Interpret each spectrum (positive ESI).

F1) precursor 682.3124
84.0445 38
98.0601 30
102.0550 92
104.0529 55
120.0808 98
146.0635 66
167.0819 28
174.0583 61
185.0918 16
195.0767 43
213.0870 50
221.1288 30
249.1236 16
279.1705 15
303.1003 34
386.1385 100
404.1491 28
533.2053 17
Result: Ion C31H48N5O10S+, likely [M+H]+ of C31H47N5O10S; structure open. Likely class: Carboxylic acids and derivatives. Estimated probability 0.99. Elutes at 601 s.
Peaks: 84.0445 C4H6NO+; 98.0601 C5H8NO+; 102.0550 C4H8NO2+; 104.0529 C4H10NS+; 120.0808 C8H10N+; 146.0635 C6H12NOS+; 167.0819 C8H11N2O2+; 174.0583 C7H12NO2S+; 185.0918 C8H13N2O3+; 195.0767 C9H11N2O3+; 213.0870 C9H13N2O4+; 221.1288 C12H17N2O2+; 249.1236 C13H17N2O3+; 279.1705 C15H23N2O3+; 386.1385 C16H24N3O6S+; 404.1491 C16H26N3O7S+; 533.2053 C25H33N4O7S+ loss of C6H15NO3

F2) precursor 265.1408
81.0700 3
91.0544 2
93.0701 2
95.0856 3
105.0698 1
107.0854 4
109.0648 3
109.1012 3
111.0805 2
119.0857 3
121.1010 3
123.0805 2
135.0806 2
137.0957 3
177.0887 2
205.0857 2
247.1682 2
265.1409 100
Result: The ion is C13H22NaO4+. This ion alone may not settle the call. Estimated probability 0.97. Elutes at 615 s.
Peaks: 81.0700 C6H9+ loss of C7H13NaO4; 91.0544 C7H7+ loss of C6H15NaO4; 93.0701 C7H9+ loss of C6H13NaO4; 95.0856 C7H11+ loss of C6H11NaO4; 105.0698 C8H9+ loss of C5H13NaO4; 107.0854 C8H11+ loss of C5H11NaO4; 109.0648 C7H9O+ loss of C6H13NaO3; 109.1012 C8H13+ loss of C5H9NaO4; 111.0805 C7H11O+ loss of C6H11NaO3; 119.0857 C9H11+ loss of C4H11NaO4; 121.1010 C9H13+ loss of C4H9NaO4; 123.0805 C8H11O+ loss of C5H11NaO3; 135.0806 C9H11O+ loss of C4H11NaO3; 137.0957 C9H13O+ loss of C4H9NaO3; 177.0887 C9H14NaO2+ loss of C4H8O2; 265.1409 C13H22NaO4+ (precursor)

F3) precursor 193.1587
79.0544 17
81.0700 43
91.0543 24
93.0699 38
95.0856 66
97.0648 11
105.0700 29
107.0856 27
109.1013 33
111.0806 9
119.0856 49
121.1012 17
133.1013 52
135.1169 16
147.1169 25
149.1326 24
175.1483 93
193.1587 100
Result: Level 3: related to the [M+H-2H2O]+ ion of 12-Hydroxy lauric acid, O=C(O)CCCCCCCCCCCO, with +C (+12.0000 Da). That gives C13H21O+. The formula is firmer than the structure. Elutes at 632 s.
Peaks: 79.0544 C6H7+ loss of C7H14O; 81.0700 C6H9+ loss of C7H12O; 91.0543 C7H7+ loss of C6H14O; 93.0699 C7H9+ loss of C6H12O; 95.0856 C7H11+ loss of C6H10O; 97.0648 C6H9O+ loss of C7H12; 105.0700 C8H9+ loss of C5H12O; 107.0856 C8H11+ loss of C5H10O; 109.1013 C8H13+ loss of C5H8O; 111.0806 C7H11O+ loss of C6H10; 119.0856 C9H11+ loss of C4H10O; 121.1012 C9H13+ loss of C4H8O; 133.1013 C10H13+ loss of C3H8O; 135.1169 C10H15+ loss of C3H6O; 147.1169 C11H15+ loss of C2H6O; 149.1326 C11H17+ loss of C2H4O; 175.1483 C13H19+ loss of H2O; 193.1587 C13H21O+ (precursor)

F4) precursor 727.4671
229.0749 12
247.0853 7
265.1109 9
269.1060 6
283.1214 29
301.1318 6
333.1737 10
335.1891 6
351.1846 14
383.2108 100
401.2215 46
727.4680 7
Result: Unknown. Elutes at 637 s.

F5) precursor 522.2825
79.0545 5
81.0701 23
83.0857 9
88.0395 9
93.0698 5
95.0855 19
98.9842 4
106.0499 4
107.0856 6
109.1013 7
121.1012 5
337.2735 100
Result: The ion is C24H45NO9P+. Likely class: Glycerophospholipids. Estimated probability 0.99. Elutes at 650 s.
Peaks: 79.0545 C6H7+; 81.0701 C6H9+; 83.0857 C6H11+; 88.0395 C3H6NO2+; 93.0698 C7H9+; 95.0855 C7H11+; 98.9842 H4O4P+; 106.0499 C3H8NO3+; 107.0856 C8H11+; 109.1013 C8H13+; 121.1012 C9H13+; 337.2735 C21H37O3+ loss of C3H8NO6P

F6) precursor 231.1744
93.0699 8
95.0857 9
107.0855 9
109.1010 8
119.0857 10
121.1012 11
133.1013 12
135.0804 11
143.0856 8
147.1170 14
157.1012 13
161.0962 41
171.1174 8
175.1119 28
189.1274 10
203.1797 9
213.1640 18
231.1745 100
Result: The ion is C16H23O+. Estimated probability 1.00. Elutes at 698 s.
Peaks: 93.0699 C7H9+ loss of C9H14O; 95.0857 C7H11+ loss of C9H12O; 107.0855 C8H11+ loss of C8H12O; 109.1010 C8H13+ loss of C8H10O; 119.0857 C9H11+ loss of C7H12O; 121.1012 C9H13+ loss of C7H10O; 133.1013 C10H13+ loss of C6H10O; 135.0804 C9H11O+ loss of C7H12; 143.0856 C11H11+ loss of C5H12O; 147.1170 C11H15+ loss of C5H8O; 157.1012 C12H13+ loss of C4H10O; 161.0962 C11H13O+ loss of C5H10; 171.1174 C13H15+ loss of C3H8O; 175.1119 C12H15O+ loss of C4H8; 189.1274 C13H17O+ loss of C3H6; 203.1797 C15H23+ loss of CO; 213.1640 C16H21+ loss of H2O; 231.1745 C16H23O+ (precursor)

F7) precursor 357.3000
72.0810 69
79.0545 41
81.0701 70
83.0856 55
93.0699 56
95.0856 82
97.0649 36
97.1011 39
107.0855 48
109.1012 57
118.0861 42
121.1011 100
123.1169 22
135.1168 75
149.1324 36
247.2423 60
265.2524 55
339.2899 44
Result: Ion C21H41O4+, likely [M+H]+ of C21H40O4; structure open. Likely class: Glycerolipids. Estimated probability 0.96. Elutes at 736 s.
Peaks: 79.0545 C6H7+; 81.0701 C6H9+; 83.0856 C6H11+; 93.0699 C7H9+; 95.0856 C7H11+; 97.0649 C6H9O+; 97.1011 C7H13+; 107.0855 C8H11+; 109.1012 C8H13+; 121.1011 C9H13+; 123.1169 C9H15+; 135.1168 C10H15+; 149.1324 C11H17+; 247.2423 C18H31+ loss of C3H10O4; 265.2524 C18H33O+ loss of C3H8O3; 339.2899 C21H39O3+ loss of H2O

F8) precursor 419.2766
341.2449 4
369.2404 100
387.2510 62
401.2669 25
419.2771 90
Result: Ion C23H40NaO5+, likely [M+Na]+ of C23H40O5; structure open. Estimated probability 0.96. Elutes at 746 s.
Possible structures for C23H40O5 [M+Na]+ (probability): CCCCCCCCC(C)C(O)=CC(C)CCC=C(C(=O)OC)C(O)C(C)=O 0.25; CCCCC(C)CC(O)C=CC1C(O)CC(=O)C1CCCCCCC(=O)OC 0.05; CCCCC(C)(O)CC=CC1CCC(=O)C1CCCCCCC(=O)C(O)OC 0.04; other 0.66
Peaks: 341.2449 C21H34NaO2+ loss of C2H6O3; 387.2510 C22H36NaO4+ loss of CH4O; 401.2669 C23H38NaO4+ loss of H2O; 419.2771 C23H40NaO5+ (precursor)

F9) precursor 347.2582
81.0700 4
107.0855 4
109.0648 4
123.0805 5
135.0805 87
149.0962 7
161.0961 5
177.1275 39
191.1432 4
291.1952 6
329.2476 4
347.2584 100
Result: The ion is C22H35O3+. Estimated probability 0.99. Elutes at 747 s.
Peaks: 81.0700 C6H9+; 107.0855 C8H11+; 109.0648 C7H9O+; 123.0805 C8H11O+; 135.0805 C9H11O+; 149.0962 C10H13O+ loss of C12H22O2; 161.0961 C11H13O+ loss of C11H22O2; 177.1275 C12H17O+ loss of C10H18O2; 191.1432 C13H19O+ loss of C9H16O2; 291.1952 C18H27O3+ loss of C4H8; 329.2476 C22H33O2+ loss of H2O; 347.2584 C22H35O3+ (precursor)

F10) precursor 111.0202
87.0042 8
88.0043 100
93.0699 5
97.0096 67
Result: No confident match or formula. Elutes at 756 s.

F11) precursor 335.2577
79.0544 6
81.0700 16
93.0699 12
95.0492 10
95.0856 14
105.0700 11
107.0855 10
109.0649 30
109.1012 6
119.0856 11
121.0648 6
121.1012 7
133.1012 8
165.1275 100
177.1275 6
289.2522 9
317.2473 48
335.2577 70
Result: Level 3: related to the [M+H]+ ion of 8-[3-oxo-2-[(E)-pent-2-enyl]cyclopenten-1-yl]octanoic acid, CCC=CCC1=C(CCCCCCCC(=O)O)CCC1=O, with +C3H6 (+42.0470 Da). Ion C21H35O3+, neutral C21H34O3. The link is tentative. Elutes at 760 s.
Peaks: 79.0544 C6H7+; 81.0700 C6H9+; 93.0699 C7H9+; 95.0492 C6H7O+; 95.0856 C7H11+; 105.0700 C8H9+; 107.0855 C8H11+; 109.0649 C7H9O+; 109.1012 C8H13+; 119.0856 C9H11+; 121.0648 C8H9O+; 121.1012 C9H13+; 133.1012 C10H13+; 165.1275 C11H17O+ loss of C10H18O2; 177.1275 C12H17O+ loss of C9H18O2; 289.2522 C20H33O+ loss of CH2O2; 317.2473 C21H33O2+ loss of H2O; 335.2577 C21H35O3+ (precursor)

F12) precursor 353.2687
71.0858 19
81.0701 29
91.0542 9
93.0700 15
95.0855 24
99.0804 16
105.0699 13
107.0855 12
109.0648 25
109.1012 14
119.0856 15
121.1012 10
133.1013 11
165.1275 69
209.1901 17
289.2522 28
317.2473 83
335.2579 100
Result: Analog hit: FA 18:2;O | [M+H]+ | delta +56.0262 | +C3H4O. Ion C21H37O4+, neutral C21H36O4. The link is tentative. Elutes at 760 s.
Peaks: 81.0701 C6H9+; 93.0700 C7H9+; 95.0855 C7H11+; 99.0804 C6H11O+; 105.0699 C8H9+; 107.0855 C8H11+; 109.1012 C8H13+; 119.0856 C9H11+; 121.1012 C9H13+; 133.1013 C10H13+; 165.1275 C11H17O+ loss of C10H20O3; 289.2522 C20H33O+ loss of CH2O2 + H2O; 317.2473 C21H33O2+ loss of 2 H2O; 335.2579 C21H35O3+ loss of H2O

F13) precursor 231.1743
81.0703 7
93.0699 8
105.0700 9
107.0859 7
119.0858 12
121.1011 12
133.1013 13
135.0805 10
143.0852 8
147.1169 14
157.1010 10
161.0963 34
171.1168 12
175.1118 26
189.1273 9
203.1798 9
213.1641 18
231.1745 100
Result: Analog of Nootkatone (C=C(C)C1CCC2=CC(=O)CC(C)C2(C)C1); mass difference +12.0000, +C. Formula C16H22O, [M+H]+. Treat the relationship as a lead only. Elutes at 783 s.
Peaks: 81.0703 C6H9+ loss of C10H14O; 93.0699 C7H9+ loss of C9H14O; 105.0700 C8H9+ loss of C8H14O; 107.0859 C8H11+ loss of C8H12O; 119.0858 C9H11+ loss of C7H12O; 121.1011 C9H13+ loss of C7H10O; 133.1013 C10H13+ loss of C6H10O; 135.0805 C9H11O+ loss of C7H12; 143.0852 C11H11+ loss of C5H12O; 147.1169 C11H15+ loss of C5H8O; 157.1010 C12H13+ loss of C4H10O; 161.0963 C11H13O+ loss of C5H10; 171.1168 C13H15+ loss of C3H8O; 175.1118 C12H15O+ loss of C4H8; 189.1273 C13H17O+ loss of C3H6; 203.1798 C15H23+ loss of CO; 213.1641 C16H21+ loss of H2O; 231.1745 C16H23O+ (precursor)

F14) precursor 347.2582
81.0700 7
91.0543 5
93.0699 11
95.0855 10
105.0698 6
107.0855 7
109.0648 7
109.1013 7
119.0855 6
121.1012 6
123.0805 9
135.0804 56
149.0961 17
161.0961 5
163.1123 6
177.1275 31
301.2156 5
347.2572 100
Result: Ion C22H35O3+, likely [M+H]+ of C22H34O3; structure open. Estimated probability 0.77. Elutes at 788 s.
Possible structures for C22H34O3 [M+H]+ (probability): CCCC=Cc1oc(C=CCCCCCCCCC(=O)O)c(C)c1C (in silico) 0.17; other 0.83
Peaks: 81.0700 C6H9+; 91.0543 C7H7+; 93.0699 C7H9+; 95.0855 C7H11+; 105.0698 C8H9+; 107.0855 C8H11+; 109.0648 C7H9O+; 109.1013 C8H13+; 119.0855 C9H11+; 121.1012 C9H13+; 123.0805 C8H11O+; 135.0804 C9H11O+; 149.0961 C10H13O+ loss of C12H22O2; 161.0961 C11H13O+ loss of C11H22O2; 163.1123 C11H15O+ loss of C11H20O2; 177.1275 C12H17O+ loss of C10H18O2; 301.2156 C20H29O2+ loss of C2H6O; 347.2572 C22H35O3+ (precursor)

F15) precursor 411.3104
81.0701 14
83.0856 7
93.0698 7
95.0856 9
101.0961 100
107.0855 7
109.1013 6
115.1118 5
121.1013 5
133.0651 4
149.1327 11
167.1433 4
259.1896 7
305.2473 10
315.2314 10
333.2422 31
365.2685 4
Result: Best ion formula, uncertain: C24H43O5+. Estimated probability 0.70. Elutes at 822 s.
Peaks: 81.0701 C6H9+; 83.0856 C6H11+; 93.0698 C7H9+; 95.0856 C7H11+; 101.0961 C6H13O+; 107.0855 C8H11+; 109.1013 C8H13+; 115.1118 C7H15O+; 121.1013 C9H13+; 133.0651 C9H9O+; 149.1327 C11H17+; 167.1433 C11H19O+; 259.1896 C14H27O4+ loss of C10H16O; 305.2473 C20H33O2+ loss of C4H10O3; 315.2314 C21H31O2+ loss of C3H12O3; 333.2422 C21H33O3+ loss of C3H10O2; 365.2685 C22H37O4+ loss of C2H6O

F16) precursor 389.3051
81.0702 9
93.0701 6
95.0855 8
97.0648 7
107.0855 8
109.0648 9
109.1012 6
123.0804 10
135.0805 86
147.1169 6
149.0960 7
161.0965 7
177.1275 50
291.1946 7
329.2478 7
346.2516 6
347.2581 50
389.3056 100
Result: The ion is C25H41O3+. Estimated probability 0.98. Elutes at 843 s.
Peaks: 81.0702 C6H9+; 93.0701 C7H9+; 95.0855 C7H11+; 97.0648 C6H9O+; 107.0855 C8H11+; 109.0648 C7H9O+; 109.1012 C8H13+; 123.0804 C8H11O+; 135.0805 C9H11O+; 147.1169 C11H15+; 149.0960 C10H13O+; 161.0965 C11H13O+; 177.1275 C12H17O+; 291.1946 C18H27O3+ loss of C7H14; 329.2478 C22H33O2+ loss of C3H8O; 347.2581 C22H35O3+ loss of C3H6; 389.3056 C25H41O3+ (precursor)

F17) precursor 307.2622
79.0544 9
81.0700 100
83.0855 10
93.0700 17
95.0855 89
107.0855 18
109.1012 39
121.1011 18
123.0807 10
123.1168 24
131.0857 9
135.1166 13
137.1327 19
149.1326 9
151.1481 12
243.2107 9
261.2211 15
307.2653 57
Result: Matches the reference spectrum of FA 18:3 ethyl ester: C20H34O2, ion [M+H]+. The chain is known only by its carbons and double bonds. (fatty acid ester). Elutes at 848 s.
Peaks: 79.0544 C6H7+; 81.0700 C6H9+; 83.0855 C6H11+; 93.0700 C7H9+; 95.0855 C7H11+; 107.0855 C8H11+; 109.1012 C8H13+ loss of C12H22O2; 121.1011 C9H13+ loss of C11H22O2; 123.0807 C8H11O+ loss of C12H24O; 123.1168 C9H15+ loss of C11H20O2; 131.0857 C10H11+ loss of C10H24O2; 135.1166 C10H15+ loss of C10H20O2; 137.1327 C10H17+ loss of C10H18O2; 149.1326 C11H17+ loss of C9H18O2; 151.1481 C11H19+ loss of C9H16O2; 243.2107 C18H27+ loss of C2H8O2; 261.2211 C18H29O+ loss of C2H6O; 307.2653 C20H35O2+ (precursor)

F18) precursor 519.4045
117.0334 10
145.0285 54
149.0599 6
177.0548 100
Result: The ion is C32H55O5+. Likely class: Cinnamic acids and derivatives. Estimated probability 1.00. Elutes at 862 s.
Peaks: 117.0334 C8H5O+; 145.0285 C9H5O2+; 149.0599 C9H9O2+; 177.0548 C10H9O3+

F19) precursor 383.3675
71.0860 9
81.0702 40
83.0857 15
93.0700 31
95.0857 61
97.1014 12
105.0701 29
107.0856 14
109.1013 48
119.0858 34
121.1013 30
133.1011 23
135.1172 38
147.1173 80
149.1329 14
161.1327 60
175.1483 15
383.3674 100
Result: The ion is C28H47+. Likely class: Steroids and steroid derivatives. Estimated probability 1.00. Elutes at 875 s.
Possible structures (probability): Campesterol, CC(C)C(C)CCC(C)C1CCC2C3CC=C4CC(O)CCC4(C)C3CCC12C as [M+H-H2O]+ 0.26; 6alpha-hydroxycampestanol, CC(C)C(C)CCC(C)C1CCC2C3CC(O)C4CC(O)CCC4(C)C3CCC12C as [M+H-2H2O]+ 0.04; other 0.70
Peaks: 71.0860 C5H11+; 81.0702 C6H9+; 83.0857 C6H11+; 93.0700 C7H9+; 95.0857 C7H11+; 97.1014 C7H13+; 105.0701 C8H9+; 107.0856 C8H11+; 109.1013 C8H13+; 119.0858 C9H11+; 121.1013 C9H13+; 133.1011 C10H13+; 135.1172 C10H15+; 147.1173 C11H15+; 149.1329 C11H17+; 161.1327 C12H17+; 175.1483 C13H19+; 383.3674 C28H47+ (precursor)

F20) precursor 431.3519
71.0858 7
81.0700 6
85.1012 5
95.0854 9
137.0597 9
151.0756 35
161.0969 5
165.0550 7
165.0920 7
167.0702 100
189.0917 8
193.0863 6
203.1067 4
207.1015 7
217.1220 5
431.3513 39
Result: The ion is C28H47O3+. Estimated probability 0.99. Elutes at 892 s.
Peaks: 71.0858 C5H11+; 81.0700 C6H9+; 85.1012 C6H13+; 95.0854 C7H11+; 137.0597 C8H9O2+; 151.0756 C9H11O2+; 161.0969 C11H13O+; 165.0550 C9H9O3+; 165.0920 C10H13O2+; 167.0702 C9H11O3+; 189.0917 C12H13O2+; 193.0863 C11H13O3+; 203.1067 C13H15O2+; 207.1015 C12H15O3+; 217.1220 C14H17O2+; 431.3513 C28H47O3+ (precursor)

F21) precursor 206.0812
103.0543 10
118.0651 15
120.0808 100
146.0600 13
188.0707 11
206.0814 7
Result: The ion is C11H12NO3+. May be an in-source fragment. Estimated probability 1.00. Elutes at 938 s.
Peaks: 103.0543 C8H7+ loss of C3H5NO3; 118.0651 C8H8N+ loss of C3H4O3; 120.0808 C8H10N+ loss of C3H2O3; 146.0600 C9H8NO+ loss of C2H4O2; 188.0707 C11H10NO2+ loss of H2O; 206.0814 C11H12NO3+ (precursor)

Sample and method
Sample origin: Solanum lycopersicum
MS platform: Q Exactive
Sample: method: Scherzo column, positive ESI, Q Exactive; extract: methanol-water (1:1); material: Stem
Title: Tomato Endophyte Positive Mode
